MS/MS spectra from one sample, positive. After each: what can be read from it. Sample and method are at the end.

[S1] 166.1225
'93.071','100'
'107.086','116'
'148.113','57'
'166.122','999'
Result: Composition C10H16NO+; not identified further. Confidence 1.00. Eluted at 23 s.
Peak assignments: 166.122 = C10H16NO+ precursor; 148.113 = C10H14N+; 107.086 = C8H11+; 93.071 = C7H9+

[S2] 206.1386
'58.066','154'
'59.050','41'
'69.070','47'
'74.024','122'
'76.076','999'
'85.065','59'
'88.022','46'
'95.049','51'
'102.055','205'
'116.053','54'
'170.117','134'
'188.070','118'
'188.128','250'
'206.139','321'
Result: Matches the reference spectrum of Dexpanthenol. Formula C9H19NO4, ion [M+H]+, structure CC(C)(CO)C(O)C(=O)NCCCO. Class: Lipids and lipid-like molecules > Fatty Acyls. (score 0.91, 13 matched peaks). Eluted at 35 s.
Peak assignments: 206.139 = C9H20NO4+ precursor; 188.128 = C9H18NO3+; 170.117 = C9H16NO2+; 102.055 = C4H8NO2+ (*C(=O)NCCCO); 95.049 = C6H7O+; 85.065 = C5H9O+; 76.076 = C3H10NO+; 74.024 = C2H4NO2+; 69.070 = C5H9+; 59.050 = C3H7O+; 58.066 = C3H8N+

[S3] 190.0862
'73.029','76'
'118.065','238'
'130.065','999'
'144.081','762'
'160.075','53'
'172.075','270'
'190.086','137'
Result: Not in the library, but it fragments like Indolelactic acid (O=C(O)C(O)Cc1c[nH]c2ccccc12) offset by -15.9949 = -O. (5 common, 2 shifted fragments) That gives C11H11NO2 ([M+H]+). The formula is firmer than the structure. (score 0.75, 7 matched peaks). Eluted at 59 s.
Peak assignments: 190.086 = C11H12NO2+ precursor; 172.075 = C11H10NO+; 160.075 = C10H10NO+; 144.081 = C10H10N+; 130.065 = C9H8N+; 118.065 = C8H8N+

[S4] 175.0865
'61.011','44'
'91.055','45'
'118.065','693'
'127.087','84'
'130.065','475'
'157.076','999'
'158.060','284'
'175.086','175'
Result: Composition C10H11N2O+; not identified further. Confidence 1.00. Eluted at 63 s.
Peak assignments: 175.086 = C10H11N2O+ precursor; 158.060 = C10H8NO+; 157.076 = C10H9N2+; 130.065 = C9H8N+; 118.065 = C8H8N+; 91.055 = C7H7+

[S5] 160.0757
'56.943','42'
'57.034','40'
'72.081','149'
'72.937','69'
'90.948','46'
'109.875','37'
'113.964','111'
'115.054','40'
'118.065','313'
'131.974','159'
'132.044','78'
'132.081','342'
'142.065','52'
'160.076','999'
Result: Composition C10H10NO+; not identified further. Confidence 1.00. Eluted at 104 s.
Candidates for C10H9NO [M+H]+, with the chance of each: Indole-3-acetaldehyde, O=CCc1c[nH]c2ccccc12 39%; not listed 61%
Peak assignments: 160.076 = C10H10NO+ precursor; 142.065 = C10H8N+; 132.081 = C9H10N+; 132.044 = C8H6NO+; 118.065 = C8H8N+; 115.054 = C9H7+; 57.034 = C3H5O+

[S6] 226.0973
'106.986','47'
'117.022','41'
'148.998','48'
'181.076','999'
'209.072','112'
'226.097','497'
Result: Likely formula C13H11N3O ([M+H]+, ion C13H12N3O+). Confidence 0.89. Eluted at 118 s.
Peak assignments: 226.097 = C13H12N3O+ precursor; 209.072 = C13H9N2O+; 181.076 = C12H9N2+

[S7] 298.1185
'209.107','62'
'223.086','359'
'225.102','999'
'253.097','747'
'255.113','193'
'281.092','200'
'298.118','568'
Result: Likely formula C16H15N3O3 ([M+H]+, ion C16H16N3O3+). Confidence 0.92. Eluted at 122 s.
Peak assignments: 298.118 = C16H16N3O3+ precursor; 281.092 = C16H13N2O3+; 255.113 = C15H15N2O2+; 253.097 = C15H13N2O2+; 225.102 = C14H13N2O+; 223.086 = C14H11N2O+; 209.107 = C14H13N2+

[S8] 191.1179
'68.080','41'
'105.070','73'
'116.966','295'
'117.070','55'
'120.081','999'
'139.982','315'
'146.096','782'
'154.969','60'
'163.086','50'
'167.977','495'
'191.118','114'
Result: Composition C11H15N2O+; not identified further. Confidence 1.00. Eluted at 122 s.
Peak assignments: 191.118 = C11H15N2O+ precursor; 163.086 = C9H11N2O+; 146.096 = C10H12N+; 120.081 = C8H10N+; 117.070 = C9H9+; 105.070 = C8H9+

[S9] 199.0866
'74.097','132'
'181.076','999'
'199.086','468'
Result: Likely formula C12H10N2O ([M+H]+, ion C12H11N2O+). Confidence 1.00. Eluted at 127 s.
Candidates for C12H10N2O [M+H]+, with the chance of each: OCc1nccc2c1[nH]c1ccccc12 18%; 9H-pyrido[3,4-b]indol-3-ylmethanol, OCc1cc2c(cn1)[nH]c1ccccc12 9%; not listed 73%
Peak assignments: 199.086 = C12H11N2O+ precursor; 181.076 = C12H9N2+

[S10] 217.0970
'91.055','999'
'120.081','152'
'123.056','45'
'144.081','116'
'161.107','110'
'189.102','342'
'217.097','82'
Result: Composition C12H13N2O2+; not identified further. Confidence 1.00. Eluted at 127 s.
Peak assignments: 217.097 = C12H13N2O2+ precursor; 189.102 = C11H13N2O+; 161.107 = C10H13N2+; 144.081 = C10H10N+; 123.056 = C6H7N2O+; 120.081 = C8H10N+; 91.055 = C7H7+

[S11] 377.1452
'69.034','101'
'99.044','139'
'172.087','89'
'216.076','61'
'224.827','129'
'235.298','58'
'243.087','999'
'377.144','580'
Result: [M+H]+, C17H20N4O6, Cc1cc2nc3c(=O)[nH]c(=O)nc-3n(CC(O)C(O)C(O)CO)c2cc1C, Riboflavin [level 2]. Class: Pteridines and derivatives. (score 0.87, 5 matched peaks). Eluted at 128 s.
Peak assignments: 377.144 = C17H21N4O6+ precursor; 172.087 = C10H10N3+; 99.044 = C5H7O2+; 69.034 = C4H5O+

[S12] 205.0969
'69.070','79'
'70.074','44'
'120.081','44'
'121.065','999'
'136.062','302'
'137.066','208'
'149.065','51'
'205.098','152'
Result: Composition C11H13N2O2+; not identified further. Confidence 0.99. Eluted at 128 s.
Candidates for C11H12N2O2 [M+H]+, with the chance of each: 2-cyano-N-[2-(4-hydroxyphenyl)ethyl]acetamide, N#CCC(=O)NCCc1ccc(O)cc1 44%; not listed 56%
Peak assignments: 205.098 = C11H13N2O2+ precursor; 121.065 = C8H9O+; 120.081 = C8H10N+; 69.070 = C5H9+

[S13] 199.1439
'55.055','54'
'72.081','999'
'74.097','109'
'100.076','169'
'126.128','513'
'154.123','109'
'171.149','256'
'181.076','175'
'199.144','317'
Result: Composition C10H19N2O2+; not identified further. Confidence 1.00. Eluted at 131 s.
Peak assignments: 199.144 = C10H19N2O2+ precursor; 171.149 = C9H19N2O+; 154.123 = C9H16NO+; 126.128 = C8H16N+; 100.076 = C5H10NO+; 74.097 = C4H12N+; 72.081 = C4H10N+; 55.055 = C4H7+

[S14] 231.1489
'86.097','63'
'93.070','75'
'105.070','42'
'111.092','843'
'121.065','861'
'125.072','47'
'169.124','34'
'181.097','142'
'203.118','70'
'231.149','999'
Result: Composition C14H19N2O+; not identified further. Confidence 0.99. Eluted at 132 s.
Peak assignments: 231.149 = C14H19N2O+ precursor; 203.118 = C12H15N2O+; 125.072 = C6H9N2O+; 121.065 = C8H9O+; 111.092 = C6H11N2+; 105.070 = C8H9+; 93.070 = C7H9+; 86.097 = C5H12N+

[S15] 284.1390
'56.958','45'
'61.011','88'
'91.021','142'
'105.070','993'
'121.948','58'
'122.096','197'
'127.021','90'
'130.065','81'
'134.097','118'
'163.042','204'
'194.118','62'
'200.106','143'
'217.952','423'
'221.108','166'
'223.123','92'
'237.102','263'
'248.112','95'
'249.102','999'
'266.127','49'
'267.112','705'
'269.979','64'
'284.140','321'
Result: Composition C16H18N3O2+; not identified further. Confidence 0.97. Eluted at 137 s.
Peak assignments: 284.140 = C16H18N3O2+ precursor; 267.112 = C16H15N2O2+; 249.102 = C16H13N2O+; 237.102 = C15H13N2O+; 223.123 = C15H15N2+; 221.108 = C15H13N2+; 200.106 = C13H14NO+; 134.097 = C9H12N+; 130.065 = C9H8N+; 122.096 = C8H12N+; 105.070 = C8H9+

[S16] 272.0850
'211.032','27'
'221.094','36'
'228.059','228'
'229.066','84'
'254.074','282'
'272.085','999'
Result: Likely formula C14H13N3OS ([M+H]+, ion C14H14N3OS+). Confidence 0.81. Eluted at 144 s.
Peak assignments: 272.085 = C14H14N3OS+ precursor; 254.074 = C14H12N3S+; 229.066 = C12H11N3S+•; 228.059 = C12H10N3S+; 211.032 = C12H7N2S+

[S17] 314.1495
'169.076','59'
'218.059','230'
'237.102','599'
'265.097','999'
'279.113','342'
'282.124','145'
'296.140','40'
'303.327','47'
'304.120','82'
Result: Ion formula probably C17H20N3O3+. Confidence 0.73. Eluted at 147 s.
Peak assignments: 296.140 = C17H18N3O2+; 282.124 = C16H16N3O2+; 279.113 = C17H15N2O2+; 265.097 = C16H13N2O2+; 237.102 = C15H13N2O+; 218.059 = C15H8NO+; 169.076 = C11H9N2+

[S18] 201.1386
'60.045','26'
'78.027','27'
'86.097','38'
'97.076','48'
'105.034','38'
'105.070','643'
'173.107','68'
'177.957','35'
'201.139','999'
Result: Composition C13H17N2+; not identified further. Confidence 0.98. Eluted at 151 s.
Peak assignments: 201.139 = C13H17N2+ precursor; 173.107 = C11H13N2+; 105.070 = C8H9+; 97.076 = C5H9N2+; 86.097 = C5H12N+

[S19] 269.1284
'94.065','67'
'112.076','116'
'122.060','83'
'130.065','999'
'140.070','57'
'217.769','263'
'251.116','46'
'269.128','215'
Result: Composition C16H17N2O2+; not identified further. Confidence 0.99. Eluted at 152 s.
Peak assignments: 269.128 = C16H17N2O2+ precursor; 140.070 = C7H10NO2+; 130.065 = C9H8N+; 122.060 = C7H8NO+; 112.076 = C6H10NO+; 94.065 = C6H8N+

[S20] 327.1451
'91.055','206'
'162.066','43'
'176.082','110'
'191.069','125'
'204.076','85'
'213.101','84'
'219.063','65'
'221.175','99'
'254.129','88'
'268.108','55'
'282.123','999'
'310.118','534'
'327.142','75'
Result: Likely formula C17H18N4O3 ([M+H]+, ion C17H19N4O3+). Confidence 0.98. Eluted at 156 s.
Peak assignments: 327.142 = C17H19N4O3+ precursor; 310.118 = C17H16N3O3+; 282.123 = C16H16N3O2+; 268.108 = C15H14N3O2+; 254.129 = C15H16N3O+; 204.076 = C10H10N3O2+; 191.069 = C9H9N3O2+•; 176.082 = C9H10N3O+; 162.066 = C8H8N3O+; 91.055 = C7H7+

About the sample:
Sample origin: Escherichia coli
Mass spectrometer: Q Exactive HF
Preparation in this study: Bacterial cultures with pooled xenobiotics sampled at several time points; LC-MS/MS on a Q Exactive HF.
Run details: method: Q Exactive HF; treatment: control (no xenobiotics); time: time point 4
Data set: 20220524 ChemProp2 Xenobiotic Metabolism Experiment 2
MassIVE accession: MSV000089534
